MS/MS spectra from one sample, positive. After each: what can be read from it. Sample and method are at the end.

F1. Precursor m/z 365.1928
    59.0496|138 (C3H7O+)
    81.0700|134 (C6H9+)
    83.0493|173 (C5H7O+)
    93.0700|240 (C7H9+)
    95.0492|152 (C6H7O+)
    95.0855|204 (C7H11+)
    99.0441|463 (C5H7O2+)
    109.0650|226 (C7H9O+)
    123.0807|168 (C8H11O+)
    125.0962|135 (C8H13O+)
    155.1069|134 (C9H15O2+)
    165.0912|390 (C10H13O2+)
    180.1021|270
    183.1020|362 (C10H15O3+)
    219.0057|194
    240.1231|300
    293.2117|150
    365.1930|999 (precursor)
ID: Ion formula C18H30NaO6+; adduct and structure open. This ion alone may not settle the call. Confidence 0.93. RT = 3.5 min

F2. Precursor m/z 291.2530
    57.0704|343 (C4H9+)
    67.0546|57 (C5H7+)
    71.0859|260 (C5H11+)
    81.0701|82 (C6H9+)
    85.1013|185 (C6H13+)
    89.0598|999
    90.9768|66
    93.0700|59 (C7H9+)
    107.0705|64 (C4H11O3+)
    109.1015|84 (C8H13+)
    133.0863|123
    151.0966|389 (C6H15O4+)
    167.0859|169
    186.9126|50
    193.1227|127
    195.0811|194
    223.0755|441
    251.0704|181
ID: Ion C16H35O4+, likely [M+H]+ of C16H34O4; structure open. Class: Organooxygen compounds. Confidence 0.91. RT = 5.4 min.
Structure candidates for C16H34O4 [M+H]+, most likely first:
2-[2-(2-decoxyethoxy)ethoxy]ethanol, CCCCCCCCCCOCCOCCOCCO 0.38
2-[2-[2-(3-methylnonoxy)ethoxy]ethoxy]ethanol, CCCCCCC(C)CCOCCOCCOCCO 0.03
not listed 0.59

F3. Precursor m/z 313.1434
    91.0542|999 (C7H7+)
    92.0576|86
    149.0235|446 (C8H5O3+)
    149.0598|158 (C9H9O2+)
ID: Benzyl butyl phthalate, CCCCOC(=O)c1ccccc1C(=O)OCc1ccccc1 or a close isomer (C19H20O4, [M+H]+). Confidence 0.94. RT = 5.8 min.
Structure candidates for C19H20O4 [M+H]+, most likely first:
Benzyl butyl phthalate, CCCCOC(=O)c1ccccc1C(=O)OCc1ccccc1 0.94
not listed 0.06

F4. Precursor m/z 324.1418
    57.0704|71 (C4H9+)
    67.0547|82 (C5H7+)
    71.0859|86 (C5H11+)
    81.0701|277 (C6H9+)
    91.8894|61
    95.0857|115 (C7H11+)
    99.0807|66 (C6H11O+)
    109.1016|74 (C8H13+)
    115.0391|192 (C5H7O3+)
    123.0808|80 (C8H11O+)
    123.1170|705 (C9H15+)
    155.0316|999 (C5H8NaO4+)
    156.0352|102
    163.1119|62 (C11H15O+)
    277.1410|621
    278.1448|129
    289.1796|70
    324.1414|277 (precursor)
ID: Ion C14H23NNaO6+, likely [M+Na]+ of C14H23NO6; structure open. Confidence 0.92. RT = 4.9 min

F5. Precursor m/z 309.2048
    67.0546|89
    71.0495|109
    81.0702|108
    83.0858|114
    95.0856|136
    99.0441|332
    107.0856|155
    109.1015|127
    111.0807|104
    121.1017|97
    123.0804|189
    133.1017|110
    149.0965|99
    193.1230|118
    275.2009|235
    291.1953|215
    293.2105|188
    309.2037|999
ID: Not annotated. RT = 4.3 min

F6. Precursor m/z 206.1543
    57.0704|160 (C4H9+)
    84.9598|271
    85.0649|87 (C5H9O+)
    105.0700|999 (C8H9+)
    106.0733|93
    119.0856|43 (C9H11+ loss of C4H9NO)
    121.1013|45 (C9H13+ loss of C4H7NO)
    122.0966|783 (C8H12N+ loss of C5H8O)
    123.0999|90
    125.9866|72
    133.0651|65 (C9H9O+ loss of C4H11N)
    143.9971|94
    149.0963|84 (C10H13O+ loss of C3H7N)
    189.1278|77 (C13H17O+ loss of NH3)
    206.1542|291 (precursor)
ID: Ion C13H20NO+, likely [M+H]+ of C13H19NO; structure open. Confidence 0.97. RT = 4.0 min

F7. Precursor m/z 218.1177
    97.0648|69 (C6H9O+)
    111.0441|69 (C6H7O2+)
    113.0597|270 (C6H9O2+)
    125.0599|212 (C7H9O2+ loss of C6H7N)
    143.0732|47
    145.0650|54 (C10H9O+ loss of C3H7NO)
    146.0602|959 (C9H8NO+ loss of C4H8O)
    147.0636|115
    154.9418|47
    155.0702|86
    158.0965|396 (C11H12N+ loss of C2H4O2)
    168.0809|89 (C12H10N+ loss of CH6O2)
    172.9522|58
    183.1017|75
    186.0917|999 (C12H12NO+ loss of CH4O)
    187.0951|129
    200.1077|87 (C13H14NO+ loss of H2O)
    218.1178|314 (precursor)
ID: Ion C13H16NO2+, likely [M+H]+ of C13H15NO2; structure open. Confidence 0.74. RT = 4.0 min

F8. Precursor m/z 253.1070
    87.0441|386 (C4H7O2+)
    97.0648|47 (C6H9O+)
    105.0336|542 (C7H5O+)
    115.0755|182 (C6H11O2+)
    149.0598|999 (C9H9O2+)
    150.0632|103
    159.1167|41
    163.0753|698 (C10H11O2+ loss of C3H6O3)
    164.0788|44
    219.1379|57
ID: Ion C13H17O5+, likely [M+H]+ of C13H16O5; structure open. Confidence 0.95. RT = 4.0 min

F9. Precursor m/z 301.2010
    67.0546|456 (C5H7+)
    81.0700|927 (C6H9+)
    89.0598|625 (C4H9O2+)
    93.0699|380 (C7H9+)
    95.0855|951 (C7H11+)
    109.1013|744 (C8H13+)
    121.1014|431 (C9H13+)
    123.0806|429 (C8H11O+)
    123.1169|315 (C9H15+)
    131.0606|322
    133.0863|502 (C6H13O3+)
    133.1014|307 (C10H13+)
    135.1172|516 (C10H15+)
    137.0963|319 (C9H13O+)
    201.1642|896 (C15H21+)
    219.1744|855 (C15H23O+ loss of CH6O4)
    237.1849|999 (C15H25O2+ loss of CH2O2 + H2O)
    265.1798|340 (C16H25O3+ loss of 2 H2O)
ID: Ion C16H29O5+, likely [M+H]+ of C16H28O5; structure open. Confidence 0.94. RT = 4.1 min.
Structure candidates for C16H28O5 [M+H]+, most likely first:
O=C(O)CCCCCCCC(=O)CCCCCCC(=O)O (in silico) 0.11
not listed 0.89

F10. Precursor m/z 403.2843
    107.0859|182 (C8H11+)
    109.1015|181 (C8H13+)
    121.1017|167 (C9H13+)
    145.1013|416 (C11H13+)
    147.1171|818 (C11H15+)
    157.1015|169 (C12H13+)
    159.1169|234 (C12H15+)
    161.1325|262 (C12H17+)
    199.1490|173 (C15H19+)
    213.1645|189 (C16H21+)
    243.1379|510 (C16H19O2+)
    307.2419|327 (C23H31+ loss of C2H8O4)
    335.2366|399 (C24H31O+ loss of CH8O3)
    339.2686|402 (C24H35O+ loss of CH2O2 + H2O)
    353.2475|999 (C24H33O2+ loss of CH6O2)
    354.2510|331
    385.2733|315 (C25H37O3+ loss of H2O)
    403.2848|546 (precursor)
ID: Ion formula C25H39O4+; adduct and structure open. Class: Steroids and steroid derivatives. Confidence 0.99. RT = 5.5 min.
Structure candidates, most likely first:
COC(=O)CCC(C)C1CCC2C3CCC4CC(O)CCC4(C)C3=CC(=O)C12C as [M+H]+ 0.23
COC(=O)CCC(C)C1CCC2C3C(O)CC4CC(O)CCC4(C)C3CC(=O)C12C as [M+H-H2O]+ 0.06
not listed 0.71

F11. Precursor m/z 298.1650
    71.0858|347 (C5H11+)
    81.0701|584 (C6H9+)
    95.0855|999 (C7H11+)
    97.0648|369 (C6H9O+)
    107.0856|616 (C8H11+)
    109.0650|508 (C7H9O+)
    109.1013|513 (C8H13+)
    111.0443|394 (C6H7O2+)
    111.0806|566 (C7H11O+)
    113.0599|474 (C6H9O2+)
    119.0860|428 (C9H11+)
    121.1013|559 (C9H13+)
    123.0806|712 (C8H11O+)
    123.1169|374 (C9H15+)
    125.0963|477 (C8H13O+)
    131.0606|408
    137.0964|352 (C9H13O+)
    263.1637|779
ID: Ion formula C15H24NO5+; adduct and structure open. Confidence 1.00. RT = 4.0 min

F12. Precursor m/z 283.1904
    69.0338|112 (C4H5O+)
    93.0700|86 (C7H9+)
    95.0855|56 (C7H11+)
    99.0441|52 (C5H7O2+)
    107.0856|62 (C8H11+)
    111.0806|80 (C7H11O+)
    123.0807|58 (C8H11O+)
    125.0963|999 (C8H13O+)
    126.0997|107
    133.1014|106 (C10H13+)
    135.0209|59
    137.0963|53 (C9H13O+)
    139.0756|100 (C8H11O2+)
    151.1116|57 (C10H15O+)
    165.0911|131 (C10H13O2+)
    183.1019|563 (C10H15O3+)
    249.1481|62 (C15H21O3+ loss of CH6O)
    267.1590|77 (C15H23O4+ loss of CH4)
ID: Ion C16H27O4+, likely [M+H]+ of C16H26O4; structure open. Confidence 0.85. RT = 3.6 min

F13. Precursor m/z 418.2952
    95.0855|85 (C7H11+)
    97.0648|107 (C6H9O+)
    99.0440|100 (C5H7O2+)
    105.0700|75 (C8H9+)
    107.0858|90 (C8H11+)
    145.1014|219 (C11H13+)
    159.1169|122 (C12H15+)
    197.1328|68 (C15H17+)
    211.1490|72 (C16H19+)
    253.1584|66
    319.2426|176 (C24H31+ loss of CH9NO4)
    337.2529|635 (C24H33O+ loss of CH7NO3)
    338.2556|235
    347.2372|159 (C25H31O+ loss of H9NO3)
    365.2484|259 (C25H33O2+ loss of 2 H2O + NH3)
    383.2583|999 (C25H35O3+ loss of H2O + NH3)
    384.2618|311
    401.2686|147 (C25H37O4+ loss of NH3)
ID: Ion C25H40NO4+, likely [M+NH4]+ of C25H36O4; structure open. Confidence 0.99. RT = 4.9 min

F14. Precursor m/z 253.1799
    69.0702|333 (C5H9+)
    81.0700|432 (C6H9+)
    83.0856|360 (C6H11+)
    85.0649|299 (C5H9O+)
    95.0855|689 (C7H11+)
    107.0856|689 (C8H11+)
    109.1013|999 (C8H13+)
    119.0856|324 (C9H11+)
    121.1014|747 (C9H13+)
    135.1170|328 (C10H15+)
    137.0964|386 (C9H13O+)
    159.1168|271 (C12H15+ loss of C3H10O3)
    175.1481|287 (C13H19+ loss of C2H6O3)
    177.1641|322 (C13H21+ loss of C2H4O3)
    191.1799|380 (C14H23+ loss of CH2O3)
    217.1589|273 (C15H21O+ loss of 2 H2O)
    219.1744|423
    237.1848|719
ID: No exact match. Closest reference: 5-hydroxyculmorin, CC1(C)C(O)CCC2(C)C3C(O)CC2(C)C(O)C31 ([M+H-H2O]+ 237.1849), shifted by +15.9949 (+O). Ion formula C15H25O3+. Treat the relationship as a lead only. RT = 4.5 min

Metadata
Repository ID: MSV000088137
